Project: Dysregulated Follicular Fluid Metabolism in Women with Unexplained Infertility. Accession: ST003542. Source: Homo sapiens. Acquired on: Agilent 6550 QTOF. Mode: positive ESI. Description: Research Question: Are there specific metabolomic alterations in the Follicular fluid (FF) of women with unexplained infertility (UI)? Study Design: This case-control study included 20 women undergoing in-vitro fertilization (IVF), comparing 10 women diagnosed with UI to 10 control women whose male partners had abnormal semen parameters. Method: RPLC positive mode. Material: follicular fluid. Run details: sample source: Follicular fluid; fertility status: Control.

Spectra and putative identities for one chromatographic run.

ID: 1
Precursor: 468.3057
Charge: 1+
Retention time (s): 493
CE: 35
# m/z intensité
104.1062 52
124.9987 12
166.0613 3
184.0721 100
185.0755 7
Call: lysophosphatidylcholine; LPC 14:0; C22H46NO7P; [M+H]+.
Peaks: 184.0721 C5H15NO4P+; 124.9987 C2H6O4P+; 104.1062 C5H14NO+

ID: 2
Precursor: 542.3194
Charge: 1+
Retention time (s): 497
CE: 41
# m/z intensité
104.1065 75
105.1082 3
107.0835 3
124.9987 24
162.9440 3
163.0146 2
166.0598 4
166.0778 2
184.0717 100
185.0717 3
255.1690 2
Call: [M+H]+ of LPC 20:5, C28H48NO7P (rule-based lipid annotation).
Peaks: 184.0717 C5H15NO4P+; 124.9987 C2H6O4P+; 104.1065 C5H14NO+

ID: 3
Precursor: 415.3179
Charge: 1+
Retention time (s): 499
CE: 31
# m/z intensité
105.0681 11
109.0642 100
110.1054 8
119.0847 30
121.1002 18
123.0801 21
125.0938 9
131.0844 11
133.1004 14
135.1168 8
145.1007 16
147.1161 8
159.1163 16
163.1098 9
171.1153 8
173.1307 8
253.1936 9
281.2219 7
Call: Ion C27H43O3+, likely [M+H]+ of C27H42O3; structure open. Class: Steroids and steroid derivatives.
Peaks: 253.1936 C19H25+ loss of C8H18O3; 173.1307 C13H17+; 171.1153 C13H15+; 163.1098 C11H15O+; 159.1163 C12H15+; 147.1161 C11H15+; 145.1007 C11H13+; 135.1168 C10H15+; 133.1004 C10H13+; 131.0844 C10H11+; 123.0801 C8H11O+; 121.1002 C9H13+; 119.0847 C9H11+; 109.0642 C7H9O+

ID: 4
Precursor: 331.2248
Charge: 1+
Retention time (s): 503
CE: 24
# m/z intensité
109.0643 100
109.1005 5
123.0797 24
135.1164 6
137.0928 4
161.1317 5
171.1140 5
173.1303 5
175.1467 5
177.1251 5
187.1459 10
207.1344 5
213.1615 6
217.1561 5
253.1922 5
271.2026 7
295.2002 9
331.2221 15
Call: Composition C21H31O3+; not identified further.
Peaks: 331.2221 C21H31O3+ precursor; 271.2026 C19H27O+ loss of C2H4O2; 253.1922 C19H25+ loss of C2H6O3; 217.1561 C15H21O+ loss of C6H10O2; 213.1615 C16H21+ loss of C5H10O3; 187.1459 C14H19+ loss of C7H12O3; 175.1467 C13H19+ loss of C8H12O3; 173.1303 C13H17+ loss of C8H14O3; 161.1317 C12H17+ loss of C9H14O3; 135.1164 C10H15+ loss of C11H16O3; 123.0797 C8H11O+; 109.1005 C8H13+; 109.0643 C7H9O+

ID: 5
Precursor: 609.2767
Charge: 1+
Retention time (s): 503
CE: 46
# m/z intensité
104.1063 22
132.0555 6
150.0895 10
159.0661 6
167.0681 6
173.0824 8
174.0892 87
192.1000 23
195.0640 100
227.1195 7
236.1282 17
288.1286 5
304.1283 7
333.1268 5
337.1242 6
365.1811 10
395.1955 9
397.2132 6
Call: Tentative: Reserpine (C33H40N2O9, [M+H]+), COC(=O)C1C2CC3c4[nH]c5cc(OC)ccc5c4CCN3CC2CC(OC(=O)c2cc(OC)c(OC)c(OC)c2)C1OC, or a close isomer.
Peaks: 236.1282 C16H16N2+•; 195.0640 C10H11O4+; 192.1000 C11H14NO2+; 174.0892 C11H12NO+; 167.0681 C9H11O3+

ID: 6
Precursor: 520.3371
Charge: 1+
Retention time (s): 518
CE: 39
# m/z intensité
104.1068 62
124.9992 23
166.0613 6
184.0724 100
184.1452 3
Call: LPC 18:2, C26H50NO7P, [M+H]+; lysophosphatidylcholine by its class-specific fragments.
Peaks: 184.0724 C5H15NO4P+; 166.0613 C5H13NO3P+; 124.9992 C2H6O4P+; 104.1068 C5H14NO+

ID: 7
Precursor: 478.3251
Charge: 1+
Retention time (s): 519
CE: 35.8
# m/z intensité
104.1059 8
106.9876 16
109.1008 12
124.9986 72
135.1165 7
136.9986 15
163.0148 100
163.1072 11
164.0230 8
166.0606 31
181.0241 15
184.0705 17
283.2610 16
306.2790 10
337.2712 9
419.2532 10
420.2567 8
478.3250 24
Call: Composition C24H49NO6P+; not identified further. Class: Glycerophospholipids.
Peaks: 478.3250 C24H49NO6P+ precursor; 419.2532 C21H40O6P+ loss of C3H9N; 337.2712 C21H37O3+ loss of C3H12NO3P; 283.2610 C18H35O2+ loss of C6H14NO4P; 181.0241 C5H10O5P+; 166.0606 C9H10O3+•; 163.0148 C5H8O4P+; 136.9986 C3H6O4P+; 135.1165 C10H15+; 124.9986 C2H6O4P+; 109.1008 C8H13+; 106.9876 C2H4O3P+; 104.1059 C5H14NO+

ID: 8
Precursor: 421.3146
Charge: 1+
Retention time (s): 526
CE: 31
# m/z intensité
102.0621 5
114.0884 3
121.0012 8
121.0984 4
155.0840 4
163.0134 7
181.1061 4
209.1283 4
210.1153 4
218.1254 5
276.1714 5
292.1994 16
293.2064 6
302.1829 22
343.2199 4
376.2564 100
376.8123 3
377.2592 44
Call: No confident match or formula.

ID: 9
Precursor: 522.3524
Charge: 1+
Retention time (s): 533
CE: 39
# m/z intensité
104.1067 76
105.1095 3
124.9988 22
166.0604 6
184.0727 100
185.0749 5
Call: [M+H]+ of LPC 18:1, C26H52NO7P (rule-based lipid annotation). Double-bond position and branching are not determined.
Peaks: 184.0727 C5H15NO4P+; 124.9988 C2H6O4P+; 104.1067 C5H14NO+

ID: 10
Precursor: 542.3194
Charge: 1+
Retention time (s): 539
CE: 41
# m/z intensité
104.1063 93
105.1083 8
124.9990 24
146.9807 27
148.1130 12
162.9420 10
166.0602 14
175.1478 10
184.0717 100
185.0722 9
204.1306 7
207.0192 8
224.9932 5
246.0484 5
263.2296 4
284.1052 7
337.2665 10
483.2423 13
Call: Composition C26H50NNaO7P+; not identified further.
Peaks: 483.2423 C23H41NaO7P+ loss of C3H9N; 246.0484 C7H14NNaO5P+; 175.1478 C13H19+; 162.9420 C3O6P+; 146.9807 C2H5NaO4P+; 104.1063 C5H14NO+

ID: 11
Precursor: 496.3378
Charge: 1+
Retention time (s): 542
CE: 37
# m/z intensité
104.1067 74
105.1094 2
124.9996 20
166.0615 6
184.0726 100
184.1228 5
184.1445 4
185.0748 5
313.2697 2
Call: LPC 16:0, C24H50NO7P, [M+H]+; lysophosphatidylcholine by its class-specific fragments.
Peaks: 184.0726 C5H15NO4P+; 166.0615 C5H13NO3P+; 124.9996 C2H6O4P+; 104.1067 C5H14NO+

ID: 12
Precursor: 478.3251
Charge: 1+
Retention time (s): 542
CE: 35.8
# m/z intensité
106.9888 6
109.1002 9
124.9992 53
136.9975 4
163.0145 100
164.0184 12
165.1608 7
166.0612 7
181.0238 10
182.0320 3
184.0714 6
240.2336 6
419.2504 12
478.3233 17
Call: Composition C24H49NO6P+; not identified further.
Peaks: 478.3233 C24H49NO6P+ precursor; 184.0714 C5H15NO4P+; 181.0238 C5H10O5P+; 166.0612 C5H13NO3P+; 163.0145 C5H8O4P+; 124.9992 C2H6O4P+; 109.1002 C8H13+; 106.9888 C2H4O3P+

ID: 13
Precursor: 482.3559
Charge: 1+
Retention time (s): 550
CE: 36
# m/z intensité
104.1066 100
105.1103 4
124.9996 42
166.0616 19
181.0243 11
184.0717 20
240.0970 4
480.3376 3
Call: Lipid LPC O-16:0 (C24H52NO6P, [M+H]+), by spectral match.
Peaks: 240.0970 C8H19NO5P+; 184.0717 C5H15NO4P+; 181.0243 C5H10O5P+; 124.9996 C2H6O4P+; 104.1066 C5H14NO+

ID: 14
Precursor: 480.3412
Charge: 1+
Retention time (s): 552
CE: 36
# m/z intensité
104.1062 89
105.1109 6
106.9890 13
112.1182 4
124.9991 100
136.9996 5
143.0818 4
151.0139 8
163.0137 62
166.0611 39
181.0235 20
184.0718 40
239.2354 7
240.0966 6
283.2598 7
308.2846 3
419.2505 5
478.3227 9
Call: [M+H]+ of C24H50NO6P. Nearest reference: LPC O-16:1; the fit is partial.
Peaks: 240.0966 C8H19NO5P+; 184.0718 C5H15NO4P+; 166.0611 C5H13NO3P+; 124.9991 C2H6O4P+; 104.1062 C5H14NO+

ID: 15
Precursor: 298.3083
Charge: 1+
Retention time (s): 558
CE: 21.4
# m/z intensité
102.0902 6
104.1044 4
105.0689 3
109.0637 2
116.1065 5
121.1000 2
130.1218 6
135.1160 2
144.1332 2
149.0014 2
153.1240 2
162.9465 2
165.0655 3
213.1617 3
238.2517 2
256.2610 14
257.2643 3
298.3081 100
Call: Composition C19H40NO+; not identified further.
Peaks: 298.3081 C19H40NO+ precursor; 256.2610 C16H34NO+ loss of C3H6; 238.2517 C16H32N+ loss of C3H8O; 135.1160 C10H15+ loss of C9H25NO; 130.1218 C7H16NO+ loss of C12H24; 121.1000 C9H13+ loss of C10H27NO; 116.1065 C6H14NO+ loss of C13H26; 102.0902 C5H12NO+ loss of C14H28
Chance of each structure for C19H39NO [M+H]+: Hexadecanoic acid propylamide, CCCCCCCCCCCCCCCC(=O)NCCC, p=30%; Palmitoylisopropylamide, CCCCCCCCCCCCCCCC(=O)NC(C)C, p=5%; none of these, p=65%

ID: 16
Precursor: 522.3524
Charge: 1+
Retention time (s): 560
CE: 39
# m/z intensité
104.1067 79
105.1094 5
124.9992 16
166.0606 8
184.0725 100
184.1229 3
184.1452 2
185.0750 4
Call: Level 3: LPC 18:1 | C26H52NO7P | [M+H]+.
Peaks: 184.0725 C5H15NO4P+; 124.9992 C2H6O4P+; 104.1067 C5H14NO+

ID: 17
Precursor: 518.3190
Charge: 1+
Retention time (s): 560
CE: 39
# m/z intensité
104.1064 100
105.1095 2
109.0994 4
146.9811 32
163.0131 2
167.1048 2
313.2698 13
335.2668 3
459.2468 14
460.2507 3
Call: LPC 16:0, C24H50NO7P, [M+Na]+ (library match).
Peaks: 459.2468 C21H41NaO7P+ loss of C3H9N; 313.2698 C19H37O3+; 146.9811 C2H5NaO4P+; 104.1064 C5H14NO+

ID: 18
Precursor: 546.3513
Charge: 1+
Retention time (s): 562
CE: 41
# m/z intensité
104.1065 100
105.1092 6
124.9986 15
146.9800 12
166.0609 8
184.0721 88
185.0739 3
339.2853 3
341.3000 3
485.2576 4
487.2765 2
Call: Ion C28H53NO7P+, likely [M+H]+ of C28H52NO7P; structure open. Class: Glycerophospholipids.
Peaks: 184.0721 C5H15NO4P+; 166.0609 C5H13NO3P+; 124.9986 C2H6O4P+; 104.1065 C5H14NO+

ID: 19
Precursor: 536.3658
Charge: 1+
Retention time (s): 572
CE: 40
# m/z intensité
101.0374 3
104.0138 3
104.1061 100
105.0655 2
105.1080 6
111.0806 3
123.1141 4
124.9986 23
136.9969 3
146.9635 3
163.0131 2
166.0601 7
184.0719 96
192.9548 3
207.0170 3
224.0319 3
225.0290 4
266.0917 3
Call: lysophosphatidylcholine; LPC 19:1; C27H54NO7P; [M+H]+.
Peaks: 225.0290 C10H10O4P+; 184.0719 C5H15NO4P+; 124.9986 C2H6O4P+; 104.1061 C5H14NO+

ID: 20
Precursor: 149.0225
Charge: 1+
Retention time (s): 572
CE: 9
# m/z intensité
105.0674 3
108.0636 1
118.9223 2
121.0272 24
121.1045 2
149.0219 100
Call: Composition C8H5O3+; not identified further.
Peaks: 149.0219 C8H5O3+ precursor; 121.0272 C7H5O2+ loss of CO

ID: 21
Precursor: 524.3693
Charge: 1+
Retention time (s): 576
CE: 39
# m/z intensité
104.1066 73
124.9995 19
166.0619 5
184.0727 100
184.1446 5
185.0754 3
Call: Lipid: LPC 18:0 (C26H54NO7P, [M+H]+).
Peaks: 184.0727 C5H15NO4P+; 166.0619 C5H13NO3P+; 124.9995 C2H6O4P+; 104.1066 C5H14NO+

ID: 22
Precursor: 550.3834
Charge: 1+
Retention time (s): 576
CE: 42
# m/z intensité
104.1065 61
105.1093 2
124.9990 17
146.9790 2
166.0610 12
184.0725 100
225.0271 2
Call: [M+H]+ of LPC 20:1, C28H56NO7P.
Peaks: 184.0725 C5H15NO4P+; 166.0610 C5H13NO3P+; 124.9990 C2H6O4P+; 104.1065 C5H14NO+

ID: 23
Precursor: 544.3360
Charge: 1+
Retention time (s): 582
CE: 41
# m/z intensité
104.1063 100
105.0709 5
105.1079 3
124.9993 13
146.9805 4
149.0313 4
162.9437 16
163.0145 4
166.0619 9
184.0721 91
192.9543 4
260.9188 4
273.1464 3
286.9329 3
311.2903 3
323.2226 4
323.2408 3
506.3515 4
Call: Composition C26H52NNaO7P+; not identified further. Class: Glycerophospholipids. Another ion of the same compound would help confirm this.
Peaks: 146.9805 C2H5NaO4P+; 104.1063 C5H14NO+

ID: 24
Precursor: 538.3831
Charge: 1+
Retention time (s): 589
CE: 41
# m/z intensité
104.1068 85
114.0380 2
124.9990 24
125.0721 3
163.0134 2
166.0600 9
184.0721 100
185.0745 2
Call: Lipid: LPC 19:0 (C27H56NO7P, [M+H]+).
Peaks: 184.0721 C5H15NO4P+; 124.9990 C2H6O4P+; 104.1068 C5H14NO+

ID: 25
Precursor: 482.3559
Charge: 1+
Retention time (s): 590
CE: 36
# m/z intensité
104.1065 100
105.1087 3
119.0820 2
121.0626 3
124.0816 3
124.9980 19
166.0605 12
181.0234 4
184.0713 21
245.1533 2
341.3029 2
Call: Lipid LPC O-16:0 (C24H52NO6P, [M+H]+), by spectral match. The isomer PC O-16:0 fits about as well.
Peaks: 184.0713 C5H15NO4P+; 124.9980 C2H6O4P+; 104.1065 C5H14NO+

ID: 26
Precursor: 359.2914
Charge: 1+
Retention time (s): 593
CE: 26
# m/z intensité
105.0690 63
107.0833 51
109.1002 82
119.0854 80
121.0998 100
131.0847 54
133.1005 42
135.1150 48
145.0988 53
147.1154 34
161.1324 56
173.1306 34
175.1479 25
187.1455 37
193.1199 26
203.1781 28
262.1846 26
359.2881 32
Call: Composition C24H39O2+; not identified further.
Peaks: 359.2881 C24H39O2+ precursor; 203.1781 C15H23+ loss of C9H16O2; 193.1199 C12H17O2+ loss of C12H22; 175.1479 C13H19+ loss of C11H20O2; 173.1306 C13H17+ loss of C11H22O2; 147.1154 C11H15+; 135.1150 C10H15+; 133.1005 C10H13+; 131.0847 C10H11+; 121.0998 C9H13+; 119.0854 C9H11+; 109.1002 C8H13+; 105.0690 C8H9+

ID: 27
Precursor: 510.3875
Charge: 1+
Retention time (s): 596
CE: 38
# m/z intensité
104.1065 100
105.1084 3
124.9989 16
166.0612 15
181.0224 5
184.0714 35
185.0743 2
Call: LPC O-18:0, C26H56NO6P, [M+H]+ (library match).
Peaks: 184.0714 C5H15NO4P+; 124.9989 C2H6O4P+; 104.1065 C5H14NO+

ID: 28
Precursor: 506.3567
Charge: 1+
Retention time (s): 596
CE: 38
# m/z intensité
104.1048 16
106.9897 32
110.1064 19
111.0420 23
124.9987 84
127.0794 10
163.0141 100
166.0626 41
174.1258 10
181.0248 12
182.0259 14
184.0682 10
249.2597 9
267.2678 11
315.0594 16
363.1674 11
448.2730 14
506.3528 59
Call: No confident match or formula.

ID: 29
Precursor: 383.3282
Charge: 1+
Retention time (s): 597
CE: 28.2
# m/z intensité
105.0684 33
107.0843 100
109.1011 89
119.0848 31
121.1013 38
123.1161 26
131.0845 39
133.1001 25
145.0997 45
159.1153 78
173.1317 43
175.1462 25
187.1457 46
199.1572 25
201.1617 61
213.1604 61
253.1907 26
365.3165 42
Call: Composition C27H43O+; not identified further.
Peaks: 365.3165 C27H41+ loss of H2O; 201.1617 C15H21+ loss of C12H22O; 175.1462 C13H19+; 173.1317 C13H17+; 159.1153 C12H15+; 145.0997 C11H13+; 133.1001 C10H13+; 131.0845 C10H11+; 123.1161 C9H15+; 121.1013 C9H13+; 119.0848 C9H11+; 109.1011 C8H13+; 107.0843 C8H11+; 105.0684 C8H9+
Chance of each structure for C27H42O [M+H]+: 7-dehydrodesmosterol, CC(C)=CCCC(C)C1CCC2C3=CC=C4CC(O)CCC4(C)C3CCC21C, p=30%; CC1=C(C=CC2=CCCC3(C)C2CCC3C(C)C=CCC(C)C)CC(O)CC1, p=19%; none of these, p=51%
